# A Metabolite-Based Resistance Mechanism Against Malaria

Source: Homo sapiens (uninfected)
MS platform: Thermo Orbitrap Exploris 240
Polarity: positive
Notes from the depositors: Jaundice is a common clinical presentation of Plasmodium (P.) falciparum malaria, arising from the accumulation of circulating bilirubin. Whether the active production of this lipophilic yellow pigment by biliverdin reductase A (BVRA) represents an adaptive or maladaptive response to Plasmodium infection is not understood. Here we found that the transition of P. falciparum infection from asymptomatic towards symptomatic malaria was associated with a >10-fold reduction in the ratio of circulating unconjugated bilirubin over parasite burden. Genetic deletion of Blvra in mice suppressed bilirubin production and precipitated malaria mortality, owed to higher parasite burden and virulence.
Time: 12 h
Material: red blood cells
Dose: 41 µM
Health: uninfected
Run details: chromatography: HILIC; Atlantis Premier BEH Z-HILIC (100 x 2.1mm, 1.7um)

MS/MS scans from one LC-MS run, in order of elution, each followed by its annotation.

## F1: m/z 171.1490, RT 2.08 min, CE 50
add_peak(46.0652, 92) "C2H8N+ loss of C7H11NO";
add_peak(55.0542, 41) "C4H7+ loss of C5H12N2O";
add_peak(57.0699, 26) "C4H9+ loss of C5H10N2O";
add_peak(72.0442, 100) "C3H6NO+ loss of C6H13N";
add_peak(83.0853, 21) "C6H11+ loss of C3H8N2O";
add_peak(89.0709, 52) "C3H9N2O+ loss of C6H10";
add_peak(171.1494, 66) "precursor"
[M+H]+ of C9H18N2O: 3-Cyclohexyl-1,1-dimethylurea, CN(C)C(=O)NC1CCCCC1. Likely class: Organic carbonic acids and derivatives. (p = 0.92).
Candidates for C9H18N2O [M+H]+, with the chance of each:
  3-Cyclohexyl-1,1-dimethylurea, CN(C)C(=O)NC1CCCCC1 92%
  not listed 8%

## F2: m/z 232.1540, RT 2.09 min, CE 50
add_peak(60.0809, 7) "C3H10N+ loss of C8H12O4";
add_peak(85.0283, 100) "C4H5O2+ loss of C7H17NO2";
add_peak(166.0369, 5);
add_peak(173.0814, 11) "C8H13O4+ loss of C3H9N";
add_peak(183.8954, 5);
add_peak(232.1548, 18) "precursor"
Fragments are those of a acylcarnitine. Mass fits CAR 4:0, C11H21NO4, as [M+H]+.

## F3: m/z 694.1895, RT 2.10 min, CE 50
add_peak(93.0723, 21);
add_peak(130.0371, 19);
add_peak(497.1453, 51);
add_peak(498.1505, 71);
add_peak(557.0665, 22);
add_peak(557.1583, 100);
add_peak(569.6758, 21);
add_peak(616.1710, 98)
Not annotated.

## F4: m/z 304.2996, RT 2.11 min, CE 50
add_peak(58.0651, 39) "C3H8N+";
add_peak(91.0542, 100) "C7H7+";
add_peak(117.0615, 2);
add_peak(130.1646, 2);
add_peak(212.2373, 24) "C14H30N+ loss of C7H8";
add_peak(277.1825, 2);
add_peak(293.9652, 1);
add_peak(304.2999, 54) "precursor"
Composition C21H38N+; not identified further. (p = 1.00)

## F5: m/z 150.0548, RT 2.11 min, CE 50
add_peak(53.0387, 7) "C4H5+ loss of C4H3NO2";
add_peak(67.0544, 20) "C5H7+ loss of C3HNO2";
add_peak(94.0651, 38) "C6H8N+ loss of C2O2";
add_peak(106.0655, 11) "C7H8N+ loss of CO2";
add_peak(122.0601, 17) "C7H8NO+ loss of CO";
add_peak(150.0550, 100) "precursor"
Composition C8H8NO2+; not identified further. Likely class: Pyridines and derivatives. (p = 1.00)

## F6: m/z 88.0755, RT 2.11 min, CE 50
add_peak(43.0179, 15) "C2H3O+ loss of C2H7N";
add_peak(70.0650, 53) "C4H8N+ loss of H2O";
add_peak(88.0756, 100) "precursor"
Composition C4H10NO+; not identified further. Possibly formed in the source. (p = 1.00)

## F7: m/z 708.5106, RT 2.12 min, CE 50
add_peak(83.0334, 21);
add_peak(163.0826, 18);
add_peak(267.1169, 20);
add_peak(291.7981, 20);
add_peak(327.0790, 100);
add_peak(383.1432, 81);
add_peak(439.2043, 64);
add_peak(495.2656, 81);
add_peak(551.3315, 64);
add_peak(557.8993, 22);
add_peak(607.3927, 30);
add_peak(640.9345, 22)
No confident match or formula.

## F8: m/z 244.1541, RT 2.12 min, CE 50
add_peak(83.0489, 14) "C5H7O+ loss of C7H15NO3";
add_peak(85.0283, 100) "C4H5O2+ loss of C8H17NO2";
add_peak(185.0814, 10) "C9H13O4+ loss of C3H9N";
add_peak(244.1553, 8) "precursor"
Composition C12H22NO4+; not identified further. Likely class: Fatty Acyls. (p = 1.00)

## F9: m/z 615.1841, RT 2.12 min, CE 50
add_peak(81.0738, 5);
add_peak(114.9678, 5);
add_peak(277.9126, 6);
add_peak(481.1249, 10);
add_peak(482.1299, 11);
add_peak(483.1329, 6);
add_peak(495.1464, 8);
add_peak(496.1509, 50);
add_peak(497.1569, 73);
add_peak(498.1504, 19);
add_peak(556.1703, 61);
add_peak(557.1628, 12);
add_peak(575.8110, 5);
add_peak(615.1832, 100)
Not annotated.

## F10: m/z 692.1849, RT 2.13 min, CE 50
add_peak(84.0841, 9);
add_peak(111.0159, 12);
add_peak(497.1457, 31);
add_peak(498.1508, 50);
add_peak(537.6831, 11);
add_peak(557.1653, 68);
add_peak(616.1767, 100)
Not annotated.

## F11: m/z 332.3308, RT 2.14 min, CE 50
add_peak(58.0651, 41) "C3H8N+";
add_peak(91.0542, 100) "C7H7+";
add_peak(240.2686, 25) "C16H34N+ loss of C7H8";
add_peak(332.3311, 62) "precursor"
[M]+ of C23H42N: Benzyl-dimethyl-tetradecylammonium, CCCCCCCCCCCCCC[N+](C)(C)Cc1ccccc1, or an isomer much like it. Likely class: Benzene and substituted derivatives. (p = 0.97).
Candidates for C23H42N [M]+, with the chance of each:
  Benzyl-dimethyl-tetradecylammonium, CCCCCCCCCCCCCC[N+](C)(C)Cc1ccccc1 97%
  not listed 3%

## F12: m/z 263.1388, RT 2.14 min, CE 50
add_peak(60.0808, 100) "C3H10N+";
add_peak(124.8794, 21);
add_peak(130.0652, 83) "C9H8N+ loss of C5H11NO3";
add_peak(132.0448, 92) "C8H6NO+ loss of C6H13NO2";
add_peak(158.0607, 75) "C10H8NO+ loss of C4H11NO2";
add_peak(176.0711, 58) "C10H10NO2+ loss of C4H9NO";
add_peak(204.0659, 76) "C11H10NO3+ loss of C3H9N";
add_peak(263.1376, 49) "precursor"
Composition C14H19N2O3+; not identified further. (p = 1.00).
Candidates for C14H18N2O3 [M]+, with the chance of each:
  C[N+](C)(C)C(Cc1c[nH]c2ccc(O)cc12)C(=O)[O-] 30%
  not listed 70%

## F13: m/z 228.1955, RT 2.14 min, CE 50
add_peak(55.0541, 81) "C4H7+ loss of C9H19NO2";
add_peak(67.0542, 100) "C5H7+ loss of C8H19NO2";
add_peak(81.0701, 84) "C6H9+ loss of C7H17NO2"
Composition C13H26NO2+; not identified further. (p = 1.00)

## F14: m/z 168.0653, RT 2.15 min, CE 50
add_peak(67.0545, 7) "C5H7+ loss of C3H3NO3";
add_peak(94.0652, 19) "C6H8N+ loss of C2H2O3";
add_peak(106.0652, 3);
add_peak(122.0605, 12) "C7H8NO+ loss of CH2O2";
add_peak(150.0549, 100) "C8H8NO2+ loss of H2O";
add_peak(168.0657, 19) "precursor"
C8H10NO3+; most likely C8H9NO3 as [M+H]+. No structure assigned. Likely class: Pyridines and derivatives. (p = 1.00).
Candidates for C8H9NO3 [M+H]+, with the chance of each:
  Pyridoxal, Cc1ncc(CO)c(C=O)c1O 15%
  not listed 85%

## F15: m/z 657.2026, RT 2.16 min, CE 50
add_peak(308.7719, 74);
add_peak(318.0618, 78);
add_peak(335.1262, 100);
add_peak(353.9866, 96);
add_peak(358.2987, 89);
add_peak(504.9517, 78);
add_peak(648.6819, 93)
No confident match or formula.

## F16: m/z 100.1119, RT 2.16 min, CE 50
add_peak(55.0542, 53) "C4H7+ loss of C2H7N";
add_peak(83.0855, 33) "C6H11+ loss of NH3";
add_peak(100.1122, 100) "precursor"
Composition C6H14N+; not identified further. (p = 1.00)

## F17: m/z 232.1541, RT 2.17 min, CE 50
add_peak(58.0649, 3);
add_peak(60.0809, 5) "C3H10N+ loss of C8H12O4";
add_peak(85.0284, 100) "C4H5O2+ loss of C7H17NO2";
add_peak(121.0375, 2);
add_peak(144.1032, 2);
add_peak(173.0812, 7) "C8H13O4+ loss of C3H9N";
add_peak(232.1550, 11) "precursor"
Lipid: CAR 4:0 (C11H21NO4, [M+H]+).

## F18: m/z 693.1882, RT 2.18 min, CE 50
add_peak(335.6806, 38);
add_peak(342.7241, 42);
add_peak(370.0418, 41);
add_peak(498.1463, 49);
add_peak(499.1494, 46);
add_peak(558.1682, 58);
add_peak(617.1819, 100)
No annotation.

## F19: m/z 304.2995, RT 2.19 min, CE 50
add_peak(53.0477, 1);
add_peak(58.0651, 33) "C3H8N+";
add_peak(65.0669, 2);
add_peak(91.0542, 100) "C7H7+";
add_peak(170.0590, 2);
add_peak(212.2375, 24) "C14H30N+ loss of C7H8";
add_peak(282.2806, 2);
add_peak(304.2999, 53) "precursor"
Composition C21H38N+; not identified further. Likely class: Benzene and substituted derivatives. (p = 1.00)

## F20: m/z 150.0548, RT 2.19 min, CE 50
add_peak(50.9168, 8);
add_peak(67.0543, 23) "C5H7+ loss of C3HNO2";
add_peak(94.0649, 58) "C6H8N+ loss of C2O2";
add_peak(122.0605, 27) "C7H8NO+ loss of CO";
add_peak(150.0551, 100) "precursor"
Composition C8H8NO2+; not identified further. (p = 1.00)

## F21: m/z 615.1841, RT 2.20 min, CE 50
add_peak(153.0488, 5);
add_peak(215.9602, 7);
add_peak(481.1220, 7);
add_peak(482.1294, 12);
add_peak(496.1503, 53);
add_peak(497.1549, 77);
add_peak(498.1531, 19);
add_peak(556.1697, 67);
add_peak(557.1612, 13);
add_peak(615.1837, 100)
Unassigned.

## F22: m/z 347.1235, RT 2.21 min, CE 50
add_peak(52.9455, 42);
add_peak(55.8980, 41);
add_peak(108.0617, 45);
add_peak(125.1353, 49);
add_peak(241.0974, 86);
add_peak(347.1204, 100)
Unassigned.

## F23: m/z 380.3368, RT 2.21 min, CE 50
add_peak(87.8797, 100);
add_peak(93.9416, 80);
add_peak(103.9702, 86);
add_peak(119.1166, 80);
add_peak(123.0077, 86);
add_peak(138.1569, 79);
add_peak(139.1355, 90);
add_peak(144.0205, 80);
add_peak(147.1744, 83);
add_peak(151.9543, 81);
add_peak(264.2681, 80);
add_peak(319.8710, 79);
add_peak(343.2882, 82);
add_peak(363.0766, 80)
Unknown.

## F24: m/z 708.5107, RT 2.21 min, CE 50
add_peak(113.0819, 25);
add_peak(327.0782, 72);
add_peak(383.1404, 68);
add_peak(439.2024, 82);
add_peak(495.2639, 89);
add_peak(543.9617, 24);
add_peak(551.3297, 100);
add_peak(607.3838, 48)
Unassigned.

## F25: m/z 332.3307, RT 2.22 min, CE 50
add_peak(57.0698, 1);
add_peak(58.0651, 39) "C3H8N+";
add_peak(91.0541, 100) "C7H7+";
add_peak(240.2686, 24) "C16H34N+ loss of C7H8";
add_peak(332.3310, 59) "precursor"
[M]+ of C23H42N: Benzyl-dimethyl-tetradecylammonium, CCCCCCCCCCCCCC[N+](C)(C)Cc1ccccc1, or an isomer much like it. Likely class: Benzene and substituted derivatives. (p = 0.97).
Candidates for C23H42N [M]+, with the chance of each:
  Benzyl-dimethyl-tetradecylammonium, CCCCCCCCCCCCCC[N+](C)(C)Cc1ccccc1 97%
  not listed 3%

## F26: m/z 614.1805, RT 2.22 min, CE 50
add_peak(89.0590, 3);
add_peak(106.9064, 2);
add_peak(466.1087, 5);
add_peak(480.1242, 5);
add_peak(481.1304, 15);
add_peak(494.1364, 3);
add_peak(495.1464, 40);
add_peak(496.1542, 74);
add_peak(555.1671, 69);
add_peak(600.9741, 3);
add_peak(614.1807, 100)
Not annotated.

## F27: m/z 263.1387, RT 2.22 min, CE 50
add_peak(59.0915, 18);
add_peak(60.0806, 94) "C3H10N+";
add_peak(90.9145, 17);
add_peak(130.0646, 100) "C9H8N+ loss of C5H11NO3";
add_peak(132.0447, 51) "C8H6NO+ loss of C6H13NO2";
add_peak(148.0764, 18) "C9H10NO+ loss of C5H9NO2";
add_peak(158.0600, 52) "C10H8NO+ loss of C4H11NO2";
add_peak(176.0703, 69) "C10H10NO2+ loss of C4H9NO";
add_peak(204.0654, 80) "C11H10NO3+ loss of C3H9N"
Composition C14H19N2O3+; not identified further. (p = 1.00)

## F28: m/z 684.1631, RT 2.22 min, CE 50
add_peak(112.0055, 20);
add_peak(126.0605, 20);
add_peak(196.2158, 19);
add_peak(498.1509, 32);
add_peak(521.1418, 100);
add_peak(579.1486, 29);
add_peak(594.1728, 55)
No confident match or formula.

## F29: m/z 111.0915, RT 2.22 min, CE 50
add_peak(70.0651, 19) "C4H8N+ loss of C2H3N";
add_peak(83.0605, 2) "C4H7N2+ loss of C2H4";
add_peak(111.0916, 100) "precursor"
Composition C6H11N2+; not identified further. (p = 1.00)

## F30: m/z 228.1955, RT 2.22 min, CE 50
add_peak(55.0544, 44) "C4H7+ loss of C9H19NO2";
add_peak(81.0702, 59) "C6H9+ loss of C7H17NO2";
add_peak(95.0857, 100) "C7H11+ loss of C6H15NO2";
add_peak(118.0939, 41);
add_peak(186.2219, 43)
Composition C13H26NO2+; not identified further. (p = 1.00).
Candidates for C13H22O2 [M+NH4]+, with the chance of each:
  Neryl propionate, CCC(=O)OCC=C(C)CCC=C(C)C 35%
  not listed 65%
